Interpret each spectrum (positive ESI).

MsmsSpectrum(spectrumId="S1", precursor=233.0797, charge="1+", masses=[233.0802, 191.0698, 217.1065, 173.0804, 155.0699, 215.1271, 111.0441, 171.1377, 192.0733, 129.0279, 190.0616, 129.0547, 141.9891, 101.0598, 57.0705, 60.0813, 82.0252, 69.0704], heights=[100, 54, 17, 13, 6, 3, 2, 2, 2, 2, 2, 1, 1, 1, 1, 1, 1, 1], assignment=["precursor", "C11H11O3+ (C2H2O lost)", "", "", "", "", "C6H7O2+", "", "", "", "", "", "", "", "", "", "", ""])
Annotation: C13H13O4+; most likely C13H12O4 as [M+H]+. No structure assigned. Retention time: 8.1 min.
Ranked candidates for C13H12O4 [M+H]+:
  8% Cassiachromone, CC(=O)Cc1cc(O)cc2oc(C)cc(=O)c12
  4% Aloesone, CC(=O)Cc1cc(=O)c2c(C)cc(O)cc2o1
  88% not listed

MsmsSpectrum(spectrumId="S2", precursor=152.1277, charge="1+", masses=[73.0653, 89.0600, 135.1012, 59.0498, 117.0910, 125.0596, 93.0702, 111.0440, 111.0804, 69.0338, 111.9684, 107.0855, 95.0492, 74.0686, 88.0047, 79.0545, 118.0936, 135.0799], heights=[100, 54, 32, 29, 15, 6, 6, 5, 4, 4, 4, 4, 4, 2, 2, 2, 2, 2], assignment=["C4H9O+ (C2H9NO2 lost)", "C4H9O2+ (C2H9NO lost)", "C6H15O3+ (NH3 lost)", "C3H7O+ (C3H11NO2 lost)", "C6H13O2+ (H2O + NH3 lost)", "", "", "", "", "C4H5O+ (C2H13NO2 lost)", "", "", "", "", "", "", "", ""])
Annotation: C6H18NO3+; most likely C6H14O3 as [M+NH4]+. No structure assigned. Retention time: 8.2 min.
Ranked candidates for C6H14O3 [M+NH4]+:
  50% 2-(2-Ethoxyethoxy)ethanol, CCOCCOCCO
  50% not listed

MsmsSpectrum(spectrumId="S3", precursor=230.0952, charge="1+", masses=[127.0323, 186.1056, 60.0814, 58.0659, 230.0954, 95.0857, 109.1014, 108.0446, 212.2365, 111.0446, 81.0702, 107.0860, 128.0359, 67.0549, 109.0652, 129.0548, 57.0706, 62.0607], heights=[100, 66, 31, 25, 16, 5, 4, 4, 4, 3, 3, 3, 3, 3, 3, 2, 2, 2], assignment=["C5H7N2S+", "C8H16N3S+ (CO2 lost)", "C3H10N+", "C3H8N+", "precursor", "C7H11+", "C8H13+", "", "", "", "", "", "", "", "", "", "", ""])
Annotation: Composition C9H16N3O2S+; not identified further. Class: Carboxylic acids and derivatives. Retention time: 8.2 min.

MsmsSpectrum(spectrumId="S4", precursor=379.1374, charge="1+", masses=[247.0959, 229.0853, 248.0997, 157.0836, 137.0595, 205.0859, 247.1207, 230.0890, 59.0499, 72.9187, 231.8288, 100.1124], heights=[100, 58, 12, 10, 9, 5, 4, 3, 3, 2, 2, 2], assignment=["C14H15O4+", "C14H13O3+", "", "", "C8H9O2+", "C12H13O3+", "", "", "", "", "", ""])
Annotation: C19H23O8+; most likely C19H22O8 as [M+H]+. No structure assigned. Retention time: 8.2 min.
Ranked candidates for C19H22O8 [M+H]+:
  30% Isotorachrysone-6-O-ribofuranoside, COc1cc(OC2OC(CO)C(O)C2O)cc2cc(C)c(C(C)=O)c(O)c12
  70% not listed

MsmsSpectrum(spectrumId="S5", precursor=304.2985, charge="1+", masses=[304.2986, 111.1168, 69.0704, 91.0544, 212.2365, 286.2188, 58.0658, 213.2401, 75.0264, 112.1202, 199.1685, 113.0598, 93.0366, 83.0859, 57.0703, 55.0548, 70.0734, 287.2237], heights=[100, 53, 44, 33, 28, 14, 8, 4, 4, 4, 3, 3, 2, 2, 1, 1, 1, 1], assignment=["precursor", "C8H15+", "C5H9+", "C7H7+", "C14H30N+ (C7H8 lost)", "", "C3H8N+", "", "", "", "", "", "", "", "", "", "", ""])
Annotation: Benzododecinium, CCCCCCCCCCCC[N+](C)(C)Cc1ccccc1 or a close isomer (C21H38N, [M]+). Retention time: 8.3 min.
Ranked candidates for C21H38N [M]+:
  93% Benzododecinium, CCCCCCCCCCCC[N+](C)(C)Cc1ccccc1
  7% not listed

MsmsSpectrum(spectrumId="S6", precursor=322.1540, charge="1+", masses=[170.0959, 205.0966, 322.1533, 196.1115, 254.0913, 144.0803, 280.1068, 182.0961, 279.0984, 158.0957, 208.1117, 226.0966, 139.0496, 183.1037, 177.1022, 130.0645, 163.0500, 177.0651], heights=[100, 66, 64, 53, 52, 44, 32, 31, 24, 21, 19, 17, 17, 17, 15, 11, 10, 10], assignment=["C12H12N+", "C11H13N2O2+", "precursor", "C14H14N+", "C14H12N3O2+ (C5H8 lost)", "C10H10N+", "C16H14N3O2+ (C3H6 lost)", "C13H12N+", "C16H13N3O2+•", "C11H12N+", "C15H14N+", "C13H12N3O+ (C6H8O lost)", "C6H7N2O2+", "C13H13N+•", "C10H13N2O+", "C9H8N+", "C8H7N2O2+", "C9H9N2O2+"])
Annotation: Composition C19H20N3O2+; not identified further. Retention time: 8.4 min.

MsmsSpectrum(spectrumId="S7", precursor=226.1792, charge="1+", masses=[180.1740, 226.1794, 163.1479, 81.0702, 143.9589, 117.9798, 114.0913, 95.0860, 99.9696, 208.1698, 121.1014, 161.9693, 173.1322, 93.0700, 107.0861, 83.0857, 97.1014, 151.0275], heights=[100, 62, 47, 46, 38, 38, 35, 34, 31, 29, 25, 24, 23, 22, 21, 14, 13, 12], assignment=["C12H22N+ (CH2O2 lost)", "precursor", "C12H19+ (CH5NO2 lost)", "C6H9+", "", "", "C6H12NO+", "C7H11+", "", "C13H22NO+ (H2O lost)", "C9H13+", "", "C13H17+ (2 H2O + NH3 lost)", "C7H9+", "C8H11+", "C6H11+", "C7H13+", ""])
Annotation: Composition C13H24NO2+; not identified further. Retention time: 8.5 min.

MsmsSpectrum(spectrumId="S8", precursor=244.1900, charge="1+", masses=[226.1796, 180.1742, 208.1691, 163.1478, 81.0704, 173.1322, 198.1846, 181.1586, 95.0857, 227.1838, 121.1012, 83.0860, 107.0857, 97.1014, 141.0908, 209.1726, 200.0749, 190.1584], heights=[100, 64, 43, 35, 18, 16, 14, 14, 13, 13, 11, 11, 10, 10, 8, 7, 4, 4], assignment=["C13H24NO2+ (H2O lost)", "C12H22N+ (CH2O2 + H2O lost)", "C13H22NO+ (2 H2O lost)", "C12H19+ (CH7NO3 lost)", "C6H9+", "C13H17+ (H9NO3 lost)", "C12H24NO+ (CH2O2 lost)", "C12H21O+ (CH5NO2 lost)", "C7H11+", "", "C9H13+", "C6H11+", "C8H11+", "C7H13+", "C8H13O2+", "", "", ""])
Annotation: C13H26NO3+; most likely C13H25NO3 as [M+H]+. No structure assigned. Class: Fatty Acyls. Retention time: 8.5 min.
Ranked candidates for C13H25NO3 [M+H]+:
  21% 13-amino-13-oxotridecanoic acid, NC(=O)CCCCCCCCCCCC(=O)O (in silico)
  79% not listed

MsmsSpectrum(spectrumId="S9", precursor=205.0855, charge="1+", masses=[149.0230, 87.0444, 57.0704, 163.9403, 109.1014, 150.0272, 149.1320, 187.0778, 150.1408], heights=[100, 22, 12, 4, 3, 2, 2, 2, 2], assignment=["C8H5O3+ (C4H8 lost)", "C4H7O2+", "C4H9+", "", "", "", "", "", ""])
Annotation: Composition C12H13O3+; not identified further. Possibly formed in the source. Retention time: 8.5 min.

MsmsSpectrum(spectrumId="S10", precursor=324.1693, charge="1+", masses=[256.1071, 268.1071, 255.0995, 69.0704, 257.1106, 185.0705, 269.1105, 240.1124, 239.0807, 185.1065, 228.1123, 183.0910, 238.0967, 196.1114, 157.0758, 169.0755, 197.1192, 324.1693], heights=[100, 28, 12, 12, 10, 8, 4, 4, 3, 3, 3, 2, 2, 2, 2, 2, 2, 2], assignment=["C14H14N3O2+ (C5H8 lost)", "C15H14N3O2+ (C4H8 lost)", "C14H13N3O2+•", "C5H9+", "", "C11H9N2O+", "", "C14H14N3O+ (C5H8O lost)", "C14H11N2O2+ (C5H11N lost)", "C12H13N2+", "C13H14N3O+ (C6H8O lost)", "C12H11N2+", "C14H12N3O+ (C5H10O lost)", "C14H14N+", "C10H9N2+", "C11H9N2+", "", "precursor"])
Annotation: Neutral formula C19H21N3O2 ([M+H]+); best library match neoechinulin A, SMILES C=CC(C)(C)c1[nH]c2ccccc2c1C=C1NC(=O)C(C)NC1=O. The spectrum does not separate it from C=CC(C)(C)c1[nH]c2ccccc2c1Cc1[nH]c(=O)c(C)nc1O. Retention time: 8.5 min.

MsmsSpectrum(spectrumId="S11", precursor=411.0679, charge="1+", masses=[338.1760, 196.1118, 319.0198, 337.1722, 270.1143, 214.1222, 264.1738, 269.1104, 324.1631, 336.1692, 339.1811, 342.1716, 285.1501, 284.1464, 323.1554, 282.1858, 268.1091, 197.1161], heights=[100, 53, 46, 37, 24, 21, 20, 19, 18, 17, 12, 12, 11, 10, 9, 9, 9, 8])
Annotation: No annotation. Retention time: 8.6 min.

MsmsSpectrum(spectrumId="S12", precursor=287.2208, charge="1+", masses=[69.0705, 111.1168, 119.0854, 98.9844, 269.0443, 81.0699, 160.9757, 121.1011, 174.9534, 245.0789, 224.9651, 63.0001, 125.0003, 113.9352, 109.1014, 75.0262, 101.9150, 64.9971], heights=[100, 82, 34, 14, 12, 11, 10, 9, 8, 7, 7, 7, 7, 6, 6, 6, 5, 5], assignment=["C5H9+", "C8H15+", "C9H11+", "", "", "C6H9+", "", "C9H13+", "", "", "", "", "", "", "C8H13+", "", "", ""])
Annotation: [M+H]+ of C16H30O4: 2,2,4-Trimethyl-1,3-pentadienol diisobutyrate, CC(C)C(=O)OCC(C)(C)C(OC(=O)C(C)C)C(C)C. Class: Carboxylic acids and derivatives. Retention time: 8.6 min.
Ranked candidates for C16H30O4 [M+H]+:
  91% 2,2,4-Trimethyl-1,3-pentadienol diisobutyrate, CC(C)C(=O)OCC(C)(C)C(OC(=O)C(C)C)C(C)C
  9% not listed

MsmsSpectrum(spectrumId="S13", precursor=228.1948, charge="1+", masses=[95.0857, 175.1476, 109.1012, 81.0703, 83.0859, 67.0548, 97.1013, 133.1009, 163.9399, 193.1583, 119.0853, 69.0704, 93.0700, 147.1163, 137.0963, 111.0806, 123.1166, 135.1164], heights=[100, 66, 62, 44, 35, 31, 24, 21, 19, 19, 18, 18, 16, 13, 10, 9, 9, 9], assignment=["C7H11+", "C13H19+ (2 H2O + NH3 lost)", "C8H13+", "C6H9+", "C6H11+", "C5H7+", "C7H13+", "C10H13+ (C3H13NO2 lost)", "", "C13H21O+ (H2O + NH3 lost)", "C9H11+", "C5H9+", "C7H9+", "C11H15+ (C2H11NO2 lost)", "", "C7H11O+", "C9H15+", "C10H15+ (C3H11NO2 lost)"])
Annotation: Composition C13H26NO2+; not identified further. Retention time: 8.8 min.

MsmsSpectrum(spectrumId="S14", precursor=211.1323, charge="1+", masses=[149.0592, 165.1272, 105.0339, 95.0860, 89.0602, 109.1015, 133.0862, 133.1015, 151.1115, 195.1218, 69.0707, 67.0548, 81.0704, 99.0444, 59.0499, 81.0340, 175.1486, 128.9509], heights=[100, 55, 54, 30, 29, 13, 13, 13, 11, 11, 11, 11, 10, 10, 10, 10, 10, 10], assignment=["C9H9O2+ (C3H10O lost)", "C11H17O+ (CH2O2 lost)", "C7H5O+", "C7H11+", "", "C8H13+", "", "C10H13+ (C2H6O3 lost)", "C10H15O+ (C2H4O2 lost)", "", "C5H9+", "C5H7+", "C6H9+", "C5H7O2+", "C3H7O+", "C5H5O+", "", ""])
Annotation: C12H19O3+; most likely C12H18O3 as [M+H]+. No structure assigned. Retention time: 8.8 min.

MsmsSpectrum(spectrumId="S15", precursor=139.1108, charge="1+", masses=[83.0496, 139.1115, 56.9655, 93.0702, 121.1011, 98.9615, 116.9721, 81.0702, 69.0703, 97.0649, 95.0856, 79.0546, 67.0547, 121.0285, 121.0398, 95.0496, 98.9842, 91.0548], heights=[100, 93, 72, 65, 49, 49, 41, 39, 35, 34, 25, 23, 10, 10, 9, 8, 8, 7], assignment=["C5H7O+ (C4H8 lost)", "precursor", "", "C7H9+ (C2H6O lost)", "C9H13+ (H2O lost)", "", "", "C6H9+ (C3H6O lost)", "C5H9+ (C4H6O lost)", "C6H9O+ (C3H6 lost)", "C7H11+ (C2H4O lost)", "C6H7+ (C3H8O lost)", "C5H7+ (C4H8O lost)", "", "", "C6H7O+ (C3H8 lost)", "", "C7H7+ (C2H8O lost)"])
Annotation: Composition C9H15O+; not identified further. Retention time: 8.8 min.
Ranked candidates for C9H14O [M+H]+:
  14% 2,4-Nonadienal, CCCCC=CC=CC=O
  10% Isophorone, CC1=CC(=O)CC(C)(C)C1
  4% CC(C)C1C=CC(=O)CC1
  72% not listed

MsmsSpectrum(spectrumId="S16", precursor=219.1006, charge="1+", masses=[219.1009, 163.0384, 201.0906, 164.0442, 173.0952, 191.1063, 145.1004, 149.0590, 121.0647, 95.0130, 135.0438, 89.0600, 177.0546, 189.0912, 163.0748, 105.0701, 69.0703, 121.1010], heights=[100, 44, 18, 4, 4, 3, 3, 2, 2, 2, 2, 1, 1, 1, 1, 1, 1, 1], assignment=["precursor", "C9H7O3+ (C4H8 lost)", "C13H13O2+ (H2O lost)", "", "C12H13O+ (CH2O2 lost)", "C12H15O2+ (CO lost)", "C11H13+ (C2H2O3 lost)", "", "", "", "", "", "", "", "", "", "", ""])
Annotation: Composition C13H15O3+; not identified further. Retention time: 8.9 min.

MsmsSpectrum(spectrumId="S17", precursor=172.1690, charge="1+", masses=[172.1692, 88.0760, 102.0915, 130.9665, 109.1014, 74.0604, 95.0856, 57.0705, 132.0034, 69.0704, 148.9767, 89.9400, 150.0141, 67.0547, 116.1068, 122.0194, 107.9505, 97.0647], heights=[100, 11, 6, 5, 5, 3, 2, 2, 1, 1, 1, 1, 1, 1, 1, 1, 1, 1], assignment=["precursor", "C4H10NO+ (C6H12 lost)", "C5H12NO+ (C5H10 lost)", "", "C8H13+ (C2H9NO lost)", "C3H8NO+ (C7H14 lost)", "C7H11+ (C3H11NO lost)", "C4H9+", "", "C5H9+", "", "", "", "C5H7+", "C6H14NO+ (C4H8 lost)", "", "", ""])
Annotation: C10H22NO+; most likely C10H21NO as [M+H]+. No structure assigned. Retention time: 8.9 min.
Ranked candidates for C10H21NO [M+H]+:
  19% Decanamide, CCCCCCCCCC(N)=O
  8% N,N-Dimethyloctanamide, CCCCCCCC(=O)N(C)C
  73% not listed

MsmsSpectrum(spectrumId="S18", precursor=322.1535, charge="1+", masses=[254.0915, 266.0916, 226.0968, 69.0704, 255.0949, 155.0599, 253.0839, 238.0965, 157.0755, 267.0946, 185.0704, 236.0813, 227.0998, 169.0752, 322.1537, 196.1114, 237.0654, 209.0706], heights=[100, 32, 23, 12, 10, 9, 7, 4, 4, 3, 3, 3, 2, 2, 2, 2, 1, 1], assignment=["C14H12N3O2+ (C5H8 lost)", "C15H12N3O2+ (C4H8 lost)", "C13H12N3O+ (C6H8O lost)", "C5H9+", "", "C10H7N2+", "", "C14H12N3O+ (C5H8O lost)", "", "", "", "", "", "", "precursor", "", "", ""])
Annotation: Composition C19H20N3O2+; not identified further. Class: Indoles and derivatives. Retention time: 9.0 min.

MsmsSpectrum(spectrumId="S19", precursor=209.1893, charge="1+", masses=[209.1891, 153.1270, 95.0858, 59.0496, 135.1158, 84.9600, 89.0598, 125.0956, 107.0857, 93.0701, 133.0857, 137.0988], heights=[100, 61, 46, 42, 29, 21, 18, 17, 14, 12, 11, 10], assignment=["precursor", "C10H17O+ (C4H8 lost)", "C7H11+", "C3H7O+", "C10H15+ (C4H10O lost)", "", "", "C8H13O+ (C6H12 lost)", "C8H11+", "C7H9+", "", ""])
Annotation: Composition C14H25O+; not identified further. Retention time: 9.1 min.

MsmsSpectrum(spectrumId="S20", precursor=324.1694, charge="1+", masses=[256.1071, 268.1070, 255.0974, 69.0704, 196.1117, 257.1104, 324.1698, 254.0915, 185.0707, 267.0955, 227.1016, 149.0229, 269.1098, 240.1134, 97.9917, 156.0676, 226.0963, 90.0226], heights=[100, 42, 30, 29, 16, 10, 10, 7, 7, 5, 2, 2, 2, 2, 2, 2, 2, 2], assignment=["C14H14N3O2+ (piece *c1[nH]c2ccccc2c1C=C1NC(=O)C(C)NC1=O)", "C15H14N3O2+ (C4H8 lost)", "", "C5H9+ (piece *C(C)(C)C=C)", "C14H14N+", "", "precursor", "", "C11H9N2O+", "", "", "", "", "C14H14N3O+ (C5H8O lost)", "", "", "", ""])
Annotation: Putatively neoechinulin A (C19H21N3O2, [M+H]+): C(=C1NC(=O)C(C)NC1=O)c1c(C(C)(C)C=C)[nH]c2ccccc12. Retention time: 9.1 min.

MsmsSpectrum(spectrumId="S21", precursor=319.1891, charge="1+", masses=[245.1164, 217.1217, 235.1320, 189.0905, 71.0861, 175.0383, 69.0705, 246.1202, 219.1014, 227.1061, 221.1176, 263.1268, 239.1272, 203.1054, 163.0383, 189.0550, 165.0545, 201.0912], heights=[100, 28, 15, 15, 14, 14, 13, 11, 10, 10, 9, 9, 8, 8, 8, 7, 6, 6], assignment=["C15H17O3+ (C4H10O lost)", "C14H17O2+", "C14H19O3+ (C5H8O lost)", "C12H13O2+", "C5H11+", "C10H7O3+", "C5H9+", "", "C13H15O3+", "", "C13H17O3+ (C6H10O lost)", "C15H19O4+ (C4H8 lost)", "C13H19O4+ (C6H8 lost)", "C13H15O2+", "C9H7O3+", "C11H9O3+", "C9H9O3+", "C13H13O2+"])
Annotation: Composition C19H27O4+; not identified further. Retention time: 9.2 min.

MsmsSpectrum(spectrumId="S22", precursor=520.3362, charge="1+", masses=[184.0728, 104.1071, 433.2906, 86.0969, 124.9998, 185.0762, 113.9321, 162.0139, 158.1512], heights=[100, 46, 14, 11, 3, 2, 2, 2, 2], assignment=["C5H15NO4P+", "C5H14NO+", "", "C5H12N+", "", "", "", "", ""])
Annotation: Level 3: LPC 18:2 | C26H50NO7P | [M+H]+. Retention time: 9.2 min.

MsmsSpectrum(spectrumId="S23", precursor=245.1163, charge="1+", masses=[69.0704, 245.1162, 189.0543, 177.0536, 176.0468, 67.0547, 203.0695, 135.1162, 107.0861, 109.1016, 161.0601, 141.0901, 225.8159, 90.0227, 81.0696, 136.9849, 180.1735, 123.1173], heights=[100, 52, 39, 24, 12, 4, 4, 3, 3, 3, 3, 3, 3, 2, 2, 2, 2, 2], assignment=["C5H9+", "precursor", "C11H9O3+ (C4H8 lost)", "C10H9O3+ (C5H8 lost)", "C10H8O3+•", "", "", "", "", "", "", "", "", "", "", "", "", ""])
Annotation: Composition C15H17O3+; not identified further. Retention time: 9.3 min.

MsmsSpectrum(spectrumId="S24", precursor=301.1785, charge="1+", masses=[189.0903, 283.1681, 241.1214, 227.1061, 185.0592, 229.1218, 233.1160, 215.1053, 173.0594, 187.0748, 245.1159, 301.1792, 199.0745, 161.0597, 67.0547, 259.1320, 201.0906, 232.1091], heights=[100, 45, 43, 37, 29, 26, 22, 20, 19, 19, 18, 17, 17, 16, 14, 12, 12, 11], assignment=["C12H13O2+", "C19H23O2+ (H2O lost)", "C16H17O2+ (C3H8O lost)", "C15H15O2+ (C4H10O lost)", "C12H9O2+", "C15H17O2+ (C4H8O lost)", "C14H17O3+ (C5H8 lost)", "C14H15O2+ (C5H10O lost)", "C11H9O2+", "C12H11O2+", "C15H17O3+ (C4H8 lost)", "precursor", "C13H11O2+", "C10H9O2+", "C5H7+", "C16H19O3+ (C3H6 lost)", "C13H13O2+", "C14H16O3+•"])
Annotation: Composition C19H25O3+; not identified further. Retention time: 9.3 min.

MsmsSpectrum(spectrumId="S25", precursor=454.2913, charge="1+", masses=[313.2727, 339.2892, 155.0105, 314.2761, 95.0858, 62.0607, 441.0789, 282.2807, 327.6907, 380.2871, 274.7296, 241.2737, 189.8524, 273.8433, 109.1009, 55.0546], heights=[100, 17, 15, 13, 7, 5, 4, 4, 4, 4, 4, 3, 3, 3, 3, 3], assignment=["C19H37O3+", "", "C3H8O5P+", "", "C7H11+", "C2H8NO+", "", "", "", "", "", "", "", "", "", ""])
Annotation: Lipid: LPE 16:0 (C21H44NO7P, [M+H]+). Retention time: 9.5 min.

MsmsSpectrum(spectrumId="S26", precursor=496.3371, charge="1+", masses=[354.1791, 184.0728, 282.1845, 422.2433, 104.1070, 338.1844, 214.1221, 350.2459, 355.1823, 423.2455, 406.2490, 295.1912, 69.0703, 339.1879, 351.2477, 264.1733, 283.1868, 196.1115], heights=[100, 89, 59, 58, 47, 45, 44, 38, 35, 29, 22, 16, 15, 14, 13, 12, 12, 12], assignment=["", "C5H15NO4P+", "", "", "C5H14NO+", "", "C14H16NO+", "C17H37NO4P+", "", "", "", "", "C5H9+", "", "", "", "", "C14H14N+"])
Annotation: Level 3: LPC 16:0 | C24H50NO7P | [M+H]+. Retention time: 9.5 min.

MsmsSpectrum(spectrumId="S27", precursor=317.1734, charge="1+", masses=[243.1010, 215.1060, 205.0488, 233.0800, 261.1116, 201.0539, 149.0594, 175.0383, 225.0901, 150.0626, 233.1151, 69.0703, 219.1010, 187.0389, 189.0548, 173.0595, 231.1018, 163.0389], heights=[100, 71, 71, 67, 60, 42, 32, 29, 28, 28, 27, 27, 24, 23, 22, 19, 18, 17], assignment=["C15H15O3+ (C4H10O lost)", "C14H15O2+", "C11H9O4+", "C13H13O4+ (C6H12 lost)", "C15H17O4+ (C4H8 lost)", "C12H9O3+", "C9H9O2+", "C10H7O3+", "", "", "", "C5H9+", "C13H15O3+ (C6H10O lost)", "C11H7O3+", "C11H9O3+", "C11H9O2+", "C14H15O3+ (C5H10O lost)", "C9H7O3+"])
Annotation: C19H25O4+; most likely C19H24O4 as [M+H]+. No structure assigned. Retention time: 9.5 min.

MsmsSpectrum(spectrumId="S28", precursor=507.2278, charge="1+", masses=[238.1220, 105.0336, 117.0697, 239.1265, 224.1068, 256.1344, 134.0966, 122.0598, 455.7338, 129.9699, 106.0379, 91.0546, 72.9185, 68.9737], heights=[100, 45, 19, 14, 11, 10, 4, 4, 3, 2, 2, 2, 2, 2], assignment=["C16H16NO+ (piece *CC(Cc1ccccc1)NC(=O)c1ccccc1)", "C7H5O+ benzoyl", "C9H9+", "", "C15H14NO+ (piece *C(Cc1ccccc1)NC(=O)c1ccccc1)", "C16H18NO2+", "C9H12N+", "C7H8NO+ (piece *NC(=O)c1ccccc1)", "", "", "", "", "", ""])
Annotation: Putatively Asperphenamate (C32H30N2O4, [M+H]+): O=C(NC(COC(=O)C(Cc1ccccc1)NC(=O)c1ccccc1)Cc1ccccc1)c1ccccc1. Retention time: 9.5 min.

MsmsSpectrum(spectrumId="S29", precursor=394.2477, charge="1+", masses=[338.1845, 270.1230, 198.1273, 266.1893, 211.1353, 210.1276, 130.0649, 69.0704, 267.1943, 282.1246, 339.1900, 376.2593, 199.1311, 85.0289, 271.1263, 337.1651, 268.0984, 269.1030], heights=[100, 99, 82, 75, 36, 28, 21, 17, 14, 14, 12, 11, 11, 9, 6, 5, 5, 4], assignment=["C20H24N3O2+ (C4H8 lost)", "C15H16N3O2+", "C14H16N+", "C19H24N+", "C15H17N+•", "C15H16N+", "C9H8N+", "", "", "C16H16N3O2+", "", "", "", "", "", "", "", ""])
Annotation: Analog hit: echinulin | C=CC(C)(C)c1[nH]c2c(CC=C(C)C)cc(CC=C(C)C)cc2c1CC1NC(=O)C(C)NC1=O | [M+H]+ | delta -68.0626 | -C5H8. That gives C24H31N3O2 ([M+H]+). The scaffold is a hypothesis. Retention time: 9.6 min.

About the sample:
Listed for the study as a whole: Bacteria, Fungi
Instrument: Q Exactive Plus
Material: building material coupon swab
Setting: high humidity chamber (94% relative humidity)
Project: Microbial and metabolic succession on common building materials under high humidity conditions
Tags: metabolomics, built environment
